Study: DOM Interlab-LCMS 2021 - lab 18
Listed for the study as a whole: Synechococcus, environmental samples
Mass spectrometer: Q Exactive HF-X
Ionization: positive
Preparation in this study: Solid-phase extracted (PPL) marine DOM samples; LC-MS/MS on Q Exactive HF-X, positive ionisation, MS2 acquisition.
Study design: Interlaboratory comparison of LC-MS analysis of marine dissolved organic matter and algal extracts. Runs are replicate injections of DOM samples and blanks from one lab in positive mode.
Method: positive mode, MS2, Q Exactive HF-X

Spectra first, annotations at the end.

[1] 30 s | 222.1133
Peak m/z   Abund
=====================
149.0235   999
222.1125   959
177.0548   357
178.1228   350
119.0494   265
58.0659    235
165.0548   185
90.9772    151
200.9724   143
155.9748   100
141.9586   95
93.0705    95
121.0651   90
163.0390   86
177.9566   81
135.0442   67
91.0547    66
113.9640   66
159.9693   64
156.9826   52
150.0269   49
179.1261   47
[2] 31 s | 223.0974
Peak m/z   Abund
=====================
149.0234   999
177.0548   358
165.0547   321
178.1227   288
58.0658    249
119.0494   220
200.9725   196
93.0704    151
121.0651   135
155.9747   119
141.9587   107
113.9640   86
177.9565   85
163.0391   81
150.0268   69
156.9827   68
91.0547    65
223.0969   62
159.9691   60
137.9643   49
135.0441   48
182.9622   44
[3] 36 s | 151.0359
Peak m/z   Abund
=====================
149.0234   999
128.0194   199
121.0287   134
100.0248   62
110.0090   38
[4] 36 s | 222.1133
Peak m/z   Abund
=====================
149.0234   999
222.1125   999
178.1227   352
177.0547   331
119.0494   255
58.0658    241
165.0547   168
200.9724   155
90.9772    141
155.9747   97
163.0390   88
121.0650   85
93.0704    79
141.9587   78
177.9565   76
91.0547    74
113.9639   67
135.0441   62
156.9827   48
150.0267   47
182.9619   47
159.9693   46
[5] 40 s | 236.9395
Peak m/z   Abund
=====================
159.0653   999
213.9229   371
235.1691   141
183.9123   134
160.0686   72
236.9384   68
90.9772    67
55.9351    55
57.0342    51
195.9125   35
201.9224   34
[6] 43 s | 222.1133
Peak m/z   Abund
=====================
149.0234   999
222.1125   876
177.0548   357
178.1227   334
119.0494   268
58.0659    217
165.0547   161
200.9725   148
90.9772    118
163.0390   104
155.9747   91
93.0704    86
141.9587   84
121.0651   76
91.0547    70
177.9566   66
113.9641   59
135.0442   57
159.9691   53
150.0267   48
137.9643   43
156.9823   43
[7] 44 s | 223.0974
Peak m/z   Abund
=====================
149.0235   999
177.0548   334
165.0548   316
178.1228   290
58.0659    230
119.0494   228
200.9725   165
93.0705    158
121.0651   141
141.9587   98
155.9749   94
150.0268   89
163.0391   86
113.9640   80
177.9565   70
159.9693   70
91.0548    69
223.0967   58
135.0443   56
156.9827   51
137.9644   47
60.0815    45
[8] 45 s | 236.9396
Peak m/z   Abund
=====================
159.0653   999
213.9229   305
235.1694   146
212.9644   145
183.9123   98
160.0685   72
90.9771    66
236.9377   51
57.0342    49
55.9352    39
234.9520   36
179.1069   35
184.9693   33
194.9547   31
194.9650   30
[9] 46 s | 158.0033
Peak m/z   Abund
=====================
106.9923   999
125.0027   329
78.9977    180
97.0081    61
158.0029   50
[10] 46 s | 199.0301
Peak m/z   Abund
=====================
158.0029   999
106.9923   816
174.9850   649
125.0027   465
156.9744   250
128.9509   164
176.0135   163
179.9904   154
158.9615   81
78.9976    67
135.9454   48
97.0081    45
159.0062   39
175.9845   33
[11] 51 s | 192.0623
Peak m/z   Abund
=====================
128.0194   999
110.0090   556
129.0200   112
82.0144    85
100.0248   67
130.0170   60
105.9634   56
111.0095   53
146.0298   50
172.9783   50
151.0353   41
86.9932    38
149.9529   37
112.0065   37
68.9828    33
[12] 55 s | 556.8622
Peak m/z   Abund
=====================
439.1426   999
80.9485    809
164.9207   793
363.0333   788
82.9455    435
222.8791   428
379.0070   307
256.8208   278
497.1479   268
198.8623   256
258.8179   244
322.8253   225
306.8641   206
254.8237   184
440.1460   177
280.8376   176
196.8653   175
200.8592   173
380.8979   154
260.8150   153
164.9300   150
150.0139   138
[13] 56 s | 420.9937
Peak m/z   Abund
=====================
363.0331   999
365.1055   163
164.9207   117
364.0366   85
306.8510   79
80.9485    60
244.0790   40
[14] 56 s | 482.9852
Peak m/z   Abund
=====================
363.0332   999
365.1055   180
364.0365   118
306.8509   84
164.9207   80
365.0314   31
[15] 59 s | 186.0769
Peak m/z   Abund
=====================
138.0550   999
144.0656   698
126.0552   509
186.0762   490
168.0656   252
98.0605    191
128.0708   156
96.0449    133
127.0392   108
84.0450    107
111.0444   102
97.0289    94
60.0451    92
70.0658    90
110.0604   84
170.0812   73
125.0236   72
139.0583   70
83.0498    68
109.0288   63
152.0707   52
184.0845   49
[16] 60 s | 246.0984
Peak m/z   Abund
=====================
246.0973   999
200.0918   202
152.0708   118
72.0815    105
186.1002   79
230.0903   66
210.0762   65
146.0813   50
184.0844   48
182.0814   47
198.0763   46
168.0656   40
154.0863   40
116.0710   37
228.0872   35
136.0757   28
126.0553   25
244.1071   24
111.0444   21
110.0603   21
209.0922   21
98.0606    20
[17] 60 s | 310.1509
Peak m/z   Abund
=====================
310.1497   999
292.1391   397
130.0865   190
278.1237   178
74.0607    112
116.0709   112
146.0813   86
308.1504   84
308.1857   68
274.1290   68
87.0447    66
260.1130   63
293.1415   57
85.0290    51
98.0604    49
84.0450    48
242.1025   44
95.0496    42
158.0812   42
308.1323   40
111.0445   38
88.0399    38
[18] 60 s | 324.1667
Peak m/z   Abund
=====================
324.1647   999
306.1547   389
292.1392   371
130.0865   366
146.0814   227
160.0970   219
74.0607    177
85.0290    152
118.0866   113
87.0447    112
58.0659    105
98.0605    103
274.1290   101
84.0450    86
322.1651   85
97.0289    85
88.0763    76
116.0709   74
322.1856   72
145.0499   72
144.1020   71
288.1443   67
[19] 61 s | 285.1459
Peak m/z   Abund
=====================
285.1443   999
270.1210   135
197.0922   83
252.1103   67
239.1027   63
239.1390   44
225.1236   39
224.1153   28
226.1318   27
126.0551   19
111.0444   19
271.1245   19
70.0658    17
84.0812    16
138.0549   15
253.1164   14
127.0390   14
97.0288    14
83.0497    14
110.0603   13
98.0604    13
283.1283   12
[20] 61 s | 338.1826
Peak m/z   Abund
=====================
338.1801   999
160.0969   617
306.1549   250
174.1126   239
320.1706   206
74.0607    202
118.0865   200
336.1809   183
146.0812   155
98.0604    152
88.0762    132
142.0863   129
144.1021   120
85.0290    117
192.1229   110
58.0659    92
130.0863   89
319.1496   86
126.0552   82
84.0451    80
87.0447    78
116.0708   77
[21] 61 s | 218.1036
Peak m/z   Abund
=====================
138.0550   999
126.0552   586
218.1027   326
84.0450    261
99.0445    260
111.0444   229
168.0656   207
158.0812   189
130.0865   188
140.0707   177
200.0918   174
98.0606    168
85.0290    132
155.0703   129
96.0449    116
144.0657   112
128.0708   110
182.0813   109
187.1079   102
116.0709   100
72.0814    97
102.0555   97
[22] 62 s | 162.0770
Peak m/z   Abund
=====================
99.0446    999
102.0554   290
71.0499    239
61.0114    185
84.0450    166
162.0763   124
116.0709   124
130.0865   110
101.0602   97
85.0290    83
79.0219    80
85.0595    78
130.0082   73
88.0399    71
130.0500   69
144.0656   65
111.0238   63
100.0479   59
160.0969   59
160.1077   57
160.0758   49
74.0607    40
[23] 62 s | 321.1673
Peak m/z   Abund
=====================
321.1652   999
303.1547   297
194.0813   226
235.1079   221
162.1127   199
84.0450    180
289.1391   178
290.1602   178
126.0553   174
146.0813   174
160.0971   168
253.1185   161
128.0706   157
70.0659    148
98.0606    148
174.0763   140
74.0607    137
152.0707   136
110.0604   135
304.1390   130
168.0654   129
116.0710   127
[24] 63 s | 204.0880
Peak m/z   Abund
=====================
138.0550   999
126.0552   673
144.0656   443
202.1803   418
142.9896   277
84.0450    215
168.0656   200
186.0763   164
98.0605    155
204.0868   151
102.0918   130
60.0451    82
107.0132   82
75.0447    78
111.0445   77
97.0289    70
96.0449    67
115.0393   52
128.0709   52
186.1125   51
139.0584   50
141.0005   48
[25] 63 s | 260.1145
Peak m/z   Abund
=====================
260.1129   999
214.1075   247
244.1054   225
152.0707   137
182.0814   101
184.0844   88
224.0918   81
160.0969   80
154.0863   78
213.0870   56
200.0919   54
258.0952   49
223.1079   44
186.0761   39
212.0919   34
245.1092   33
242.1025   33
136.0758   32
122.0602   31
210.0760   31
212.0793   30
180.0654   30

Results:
1 (222.1133): The ion is C12H16NO3+. (p = 1.00).
Fragment ions: 222.1125 C12H16NO3+ precursor | 178.1228 C11H16NO+ loss of CO2 | 177.0548 C10H9O3+ loss of C2H7N | 165.0548 C9H9O3+ loss of C3H7N | 163.0390 C9H7O3+ loss of C3H9N | 149.0235 C8H5O3+ loss of C4H11N | 135.0442 C8H7O2+ loss of C4H9NO | 121.0651 C8H9O+ | 119.0494 C8H7O+ | 93.0705 C7H9+ | 91.0547 C7H7+ | 58.0659 C3H8N+
Chance of each structure for C12H16NO3 [M]+: C[N+](C)(C)CC(=O)c1ccc(C(=O)O)cc1 (in silico) (0.10) | [2-(1,3-benzodioxol-5-yl)-2-oxoethyl]-trimethylazanium, C[N+](C)(C)CC(=O)c1ccc2c(c1)OCO2 (0.03) | not listed (0.87)
2 (223.0974): Ion C12H15O4+, likely [M+H]+ of C12H14O4; structure open.
Fragment ions: 223.0969 C12H15O4+ precursor | 177.0548 C10H9O3+ loss of C2H6O | 165.0547 C9H9O3+ loss of C3H6O | 163.0391 C9H7O3+ loss of C3H8O | 149.0234 C8H5O3+ loss of C4H10O | 135.0441 C8H7O2+ loss of C4H8O2 | 121.0651 C8H9O+ | 119.0494 C8H7O+ | 93.0704 C7H9+ | 91.0547 C7H7+
3 (151.0359): No confident match or formula.
4 (222.1133): The ion is C12H16NO3+.
Fragment ions: 222.1125 C12H16NO3+ precursor | 178.1227 C11H16NO+ loss of CO2 | 177.0547 C10H9O3+ loss of C2H7N | 165.0547 C9H9O3+ loss of C3H7N | 163.0390 C9H7O3+ loss of C3H9N | 149.0234 C8H5O3+ loss of C4H11N | 135.0441 C8H7O2+ loss of C4H9NO | 121.0650 C8H9O+ | 119.0494 C8H7O+ | 93.0704 C7H9+ | 91.0547 C7H7+ | 58.0658 C3H8N+
Chance of each structure for C12H16NO3 [M]+: C[N+](C)(C)CC(=O)c1ccc(C(=O)O)cc1 (in silico) (0.10) | [2-(1,3-benzodioxol-5-yl)-2-oxoethyl]-trimethylazanium, C[N+](C)(C)CC(=O)c1ccc2c(c1)OCO2 (0.03) | not listed (0.87)
5 (236.9395): Not annotated.
6 (222.1133): The ion is C12H16NO3+. (p = 1.00).
Fragment ions: 222.1125 C12H16NO3+ precursor | 178.1227 C11H16NO+ loss of CO2 | 177.0548 C10H9O3+ loss of C2H7N | 165.0547 C9H9O3+ loss of C3H7N | 163.0390 C9H7O3+ loss of C3H9N | 149.0234 C8H5O3+ loss of C4H11N | 135.0442 C8H7O2+ loss of C4H9NO | 121.0651 C8H9O+ | 119.0494 C8H7O+ | 93.0704 C7H9+ | 91.0547 C7H7+ | 58.0659 C3H8N+
Chance of each structure for C12H16NO3 [M]+: C[N+](C)(C)CC(=O)c1ccc(C(=O)O)cc1 (in silico) (0.10) | [2-(1,3-benzodioxol-5-yl)-2-oxoethyl]-trimethylazanium, C[N+](C)(C)CC(=O)c1ccc2c(c1)OCO2 (0.03) | not listed (0.87)
7 (223.0974): Ion C12H15O4+, likely [M+H]+ of C12H14O4; structure open.
Fragment ions: 223.0967 C12H15O4+ precursor | 177.0548 C10H9O3+ loss of C2H6O | 165.0548 C9H9O3+ loss of C3H6O | 163.0391 C9H7O3+ loss of C3H8O | 149.0235 C8H5O3+ loss of C4H10O | 135.0443 C8H7O2+ loss of C4H8O2 | 121.0651 C8H9O+ | 119.0494 C8H7O+ | 93.0705 C7H9+ | 91.0548 C7H7+
8 (236.9396): No confident match or formula.
9 (158.0033): No confident match or formula.
10 (199.0301): Not annotated.
11 (192.0623): No annotation.
12 (556.8622): No confident match or formula.
13 (420.9937): Unassigned.
14 (482.9852): Unknown.
15 (186.0769): The ion is C8H12NO4+. Possibly formed in the source.
Fragment ions: 186.0762 C8H12NO4+ precursor | 168.0656 C8H10NO3+ loss of H2O | 144.0656 C6H10NO3+ loss of C2H2O | 138.0550 C7H8NO2+ loss of CH4O2 | 128.0708 C6H10NO2+ loss of C2H2O2 | 127.0392 C6H7O3+ loss of C2H5NO | 126.0552 C6H8NO2+ loss of C2H4O2 | 125.0236 C6H5O3+ loss of C2H7NO | 111.0444 C6H7O2+ loss of C2H5NO2 | 110.0604 C6H8NO+ loss of C2H4O3 | 109.0288 C6H5O2+ loss of C2H7NO2 | 98.0605 C5H8NO+ loss of C3H4O3 | 97.0289 C5H5O2+ loss of C3H7NO2 | 96.0449 C5H6NO+ loss of C3H6O3 | 84.0450 C4H6NO+ | 83.0498 C5H7O+ | 70.0658 C4H8N+ | 60.0451 C2H6NO+
16 (246.0984): The ion is C10H16NO6+.
Fragment ions: 246.0973 C10H16NO6+ precursor | 228.0872 C10H14NO5+ loss of H2O | 210.0762 C10H12NO4+ loss of 2 H2O | 200.0918 C9H14NO4+ loss of CH2O2 | 198.0763 C9H12NO4+ loss of CH4O2 | 182.0814 C9H12NO3+ loss of CH2O2 + H2O | 168.0656 C8H10NO3+ loss of C2H6O3 | 154.0863 C8H12NO2+ loss of C2H4O4 | 152.0708 C8H10NO2+ loss of C2H6O4 | 146.0813 C6H12NO3+ | 136.0757 C8H10NO+ | 126.0553 C6H8NO2+ | 116.0710 C5H10NO2+ | 111.0444 C6H7O2+ | 110.0603 C6H8NO+ | 98.0606 C5H8NO+ | 72.0815 C4H10N+
17 (310.1509): Ion C12H24NO8+, likely [M+H]+ of C12H23NO8; structure open. (p = 0.95).
Fragment ions: 310.1497 C12H24NO8+ precursor | 292.1391 C12H22NO7+ loss of H2O | 278.1237 C11H20NO7+ loss of CH4O | 274.1290 C12H20NO6+ loss of 2 H2O | 260.1130 C11H18NO6+ loss of CH6O2 | 242.1025 C11H16NO5+ loss of CH8O3 | 158.0812 C7H12NO3+ | 146.0813 C6H12NO3+ | 130.0865 C6H12NO2+ | 116.0709 C5H10NO2+ | 111.0445 C6H7O2+ | 98.0604 C5H8NO+ | 95.0496 C6H7O+ | 88.0399 C3H6NO2+ | 87.0447 C4H7O2+ | 85.0290 C4H5O2+ | 84.0450 C4H6NO+ | 74.0607 C3H8NO+
18 (324.1667): Ion C13H26NO8+, likely [M+H]+ of C13H25NO8; structure open. Class: Organooxygen compounds.
Fragment ions: 324.1647 C13H26NO8+ precursor | 306.1547 C13H24NO7+ loss of H2O | 292.1392 C12H22NO7+ loss of CH4O | 288.1443 C13H22NO6+ loss of 2 H2O | 274.1290 C12H20NO6+ loss of CH6O2 | 160.0970 C7H14NO3+ | 146.0814 C6H12NO3+ | 145.0499 C6H9O4+ | 144.1020 C7H14NO2+ | 130.0865 C6H12NO2+ | 118.0866 C5H12NO2+ | 116.0709 C5H10NO2+ | 98.0605 C5H8NO+ | 97.0289 C5H5O2+ | 88.0763 C4H10NO+ | 87.0447 C4H7O2+ | 85.0290 C4H5O2+ | 84.0450 C4H6NO+ | 74.0607 C3H8NO+ | 58.0659 C3H8N+
19 (285.1459): Ion C13H21N2O5+, likely [M+H]+ of C13H20N2O5; structure open. (p = 0.70).
Fragment ions: 285.1443 C13H21N2O5+ precursor | 270.1210 C12H18N2O5+• | 252.1103 C12H16N2O4+• | 239.1390 C12H19N2O3+ loss of CH2O2 | 239.1027 C11H15N2O4+ loss of C2H6O | 226.1318 C11H18N2O3+• | 225.1236 C11H17N2O3+ loss of C2H4O2 | 224.1153 C11H16N2O3+• | 197.0922 C9H13N2O3+ loss of C4H8O2 | 138.0549 C7H8NO2+ | 127.0390 C6H7O3+ | 126.0551 C6H8NO2+ | 111.0444 C6H7O2+ | 110.0603 C6H8NO+ | 98.0604 C5H8NO+ | 97.0288 C5H5O2+ | 84.0812 C5H10N+ | 83.0497 C5H7O+ | 70.0658 C4H8N+
20 (338.1826): Ion formula probably C14H28NO8+.
Fragment ions: 338.1801 C14H28NO8+ precursor | 320.1706 C14H26NO7+ loss of H2O | 306.1549 C13H24NO7+ loss of CH4O | 192.1229 C8H18NO4+ | 174.1126 C8H16NO3+ | 160.0969 C7H14NO3+ | 146.0812 C6H12NO3+ | 144.1021 C7H14NO2+ | 142.0863 C7H12NO2+ | 130.0863 C6H12NO2+ | 126.0552 C6H8NO2+ | 118.0865 C5H12NO2+ | 116.0708 C5H10NO2+ | 98.0604 C5H8NO+ | 88.0762 C4H10NO+ | 87.0447 C4H7O2+ | 85.0290 C4H5O2+ | 84.0451 C4H6NO+ | 74.0607 C3H8NO+ | 58.0659 C3H8N+
21 (218.1036): The ion is C9H16NO5+.
Fragment ions: 218.1027 C9H16NO5+ precursor | 200.0918 C9H14NO4+ loss of H2O | 182.0813 C9H12NO3+ loss of 2 H2O | 168.0656 C8H10NO3+ loss of CH6O2 | 158.0812 C7H12NO3+ loss of C2H4O2 | 155.0703 C8H11O3+ loss of CH5NO2 | 144.0657 C6H10NO3+ loss of C3H6O2 | 140.0707 C7H10NO2+ loss of C2H6O3 | 138.0550 C7H8NO2+ loss of C2H8O3 | 130.0865 C6H12NO2+ loss of C3H4O3 | 128.0708 C6H10NO2+ loss of C3H6O3 | 126.0552 C6H8NO2+ loss of C3H8O3 | 116.0709 C5H10NO2+ | 111.0444 C6H7O2+ | 102.0555 C4H8NO2+ | 99.0445 C5H7O2+ | 98.0606 C5H8NO+ | 96.0449 C5H6NO+ | 85.0290 C4H5O2+ | 84.0450 C4H6NO+ | 72.0814 C4H10N+
22 (162.0770): The ion is C6H12NO4+.
Fragment ions: 162.0763 C6H12NO4+ precursor | 144.0656 C6H10NO3+ loss of H2O | 130.0500 C5H8NO3+ loss of CH4O | 116.0709 C5H10NO2+ loss of CH2O2 | 102.0554 C4H8NO2+ loss of C2H4O2 | 101.0602 C5H9O2+ loss of CH3NO2 | 99.0446 C5H7O2+ loss of CH5NO2 | 88.0399 C3H6NO2+ loss of C3H6O2 | 85.0290 C4H5O2+ loss of C2H7NO2 | 84.0450 C4H6NO+ loss of C2H6O3 | 74.0607 C3H8NO+ loss of C3H4O3 | 71.0499 C4H7O+ loss of C2H5NO3
23 (321.1673): Ion C13H25N2O7+, likely [M+H]+ of C13H24N2O7; structure open.
Fragment ions: 321.1652 C13H25N2O7+ precursor | 304.1390 C13H22NO7+ loss of NH3 | 303.1547 C13H23N2O6+ loss of H2O | 289.1391 C12H21N2O6+ loss of CH4O | 253.1185 C12H17N2O4+ loss of CH8O3 | 235.1079 C12H15N2O3+ loss of CH10O4 | 194.0813 C10H12NO3+ | 174.0763 C7H12NO4+ | 168.0654 C8H10NO3+ | 162.1127 C7H16NO3+ | 160.0971 C7H14NO3+ | 152.0707 C8H10NO2+ | 146.0813 C6H12NO3+ | 128.0706 C6H10NO2+ | 126.0553 C6H8NO2+ | 116.0710 C5H10NO2+ | 110.0604 C6H8NO+ | 98.0606 C5H8NO+ | 84.0450 C4H6NO+ | 74.0607 C3H8NO+ | 70.0659 C4H8N+
24 (204.0880): The ion is C8H14NO5+. (p = 1.00).
Fragment ions: 204.0868 C8H14NO5+ precursor | 186.0763 C8H12NO4+ loss of H2O | 168.0656 C8H10NO3+ loss of 2 H2O | 144.0656 C6H10NO3+ loss of C2H4O2 | 138.0550 C7H8NO2+ loss of CH6O3 | 128.0709 C6H10NO2+ loss of C2H4O3 | 126.0552 C6H8NO2+ loss of C2H6O3 | 115.0393 C5H7O3+ loss of C3H7NO2 | 111.0445 C6H7O2+ loss of C2H7NO3 | 102.0918 C5H12NO+ | 98.0605 C5H8NO+ | 97.0289 C5H5O2+ | 96.0449 C5H6NO+ | 84.0450 C4H6NO+ | 75.0447 C3H7O2+ | 60.0451 C2H6NO+
25 (260.1145): Ion C11H18NO6+, likely [M+H]+ of C11H17NO6; structure open. (p = 0.95).
Fragment ions: 260.1129 C11H18NO6+ precursor | 242.1025 C11H16NO5+ loss of H2O | 224.0918 C11H14NO4+ loss of 2 H2O | 214.1075 C10H16NO4+ loss of CH2O2 | 212.0919 C10H14NO4+ loss of CH4O2 | 210.0760 C10H12NO4+ loss of CH6O2 | 200.0919 C9H14NO4+ loss of C2H4O2 | 186.0761 C8H12NO4+ loss of C3H6O2 | 182.0814 C9H12NO3+ loss of C2H6O3 | 180.0654 C9H10NO3+ loss of C2H8O3 | 160.0969 C7H14NO3+ | 154.0863 C8H12NO2+ | 152.0707 C8H10NO2+ | 136.0758 C8H10NO+ | 122.0602 C7H8NO+
